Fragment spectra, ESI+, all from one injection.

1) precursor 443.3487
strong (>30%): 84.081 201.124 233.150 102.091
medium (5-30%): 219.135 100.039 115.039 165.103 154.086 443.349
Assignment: Tentative composition C24H47N2O5+. Confidence 0.77. Eluted at 633 s.
Peaks:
443.349: C24H47N2O5+ precursor
233.150: C10H21N2O4+
219.135: C9H19N2O4+
201.124: C9H17N2O3+
165.103: C9H13N2O+
154.086: C8H12NO2+
115.039: C5H7O3+
102.091: C5H12NO+
100.039: C4H6NO2+
84.081: C5H10N+

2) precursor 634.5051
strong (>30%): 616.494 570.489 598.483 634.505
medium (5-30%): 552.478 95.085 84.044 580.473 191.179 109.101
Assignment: Likely formula C38H67NO6 ([M+H]+, ion C38H68NO6+). Confidence 0.96. Eluted at 632 s.
Peaks:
634.505: C38H68NO6+ precursor
616.494: C38H66NO5+
598.483: C38H64NO4+
580.473: C38H62NO3+
570.489: C37H64NO3+
552.478: C37H62NO2+
191.179: C14H23+
109.101: C8H13+
95.085: C7H11+
84.044: C4H6NO+

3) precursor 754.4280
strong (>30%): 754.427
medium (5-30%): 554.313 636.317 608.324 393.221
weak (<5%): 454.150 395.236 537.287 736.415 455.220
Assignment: Level 4: C40H54F3N7O4 | [M+H]+. Eluted at 636 s.
Peaks:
754.427: C40H55F3N7O4+ precursor
736.415: C40H53F3N7O3+
636.317: C35H41F3N5O3+
537.287: C30H38FN4O4+
454.150: C23H19F3N5O2+

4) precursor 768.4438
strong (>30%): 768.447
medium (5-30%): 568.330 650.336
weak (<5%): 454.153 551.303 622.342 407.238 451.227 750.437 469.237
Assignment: Unknown. Eluted at 635 s.

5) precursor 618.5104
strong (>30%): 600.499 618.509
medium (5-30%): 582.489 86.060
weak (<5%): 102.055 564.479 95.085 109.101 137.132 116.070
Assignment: Likely formula C38H67NO5 ([M+H]+, ion C38H68NO5+). Likely class: Prenol lipids. Confidence 0.98. Eluted at 634 s.
Peaks:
618.509: C38H68NO5+ precursor
600.499: C38H66NO4+
582.489: C38H64NO3+
564.479: C38H62NO2+
102.055: C4H8NO2+
95.085: C7H11+
86.060: C4H8NO+

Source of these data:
Source: Streptomyces coelicolor
Mass spectrometer: Orbitrap ID-X
Study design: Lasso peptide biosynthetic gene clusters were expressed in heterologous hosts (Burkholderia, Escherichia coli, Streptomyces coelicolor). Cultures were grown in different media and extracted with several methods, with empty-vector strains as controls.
Method: Orbitrap ID-X LC-MS/MS
Extract: butanol
Data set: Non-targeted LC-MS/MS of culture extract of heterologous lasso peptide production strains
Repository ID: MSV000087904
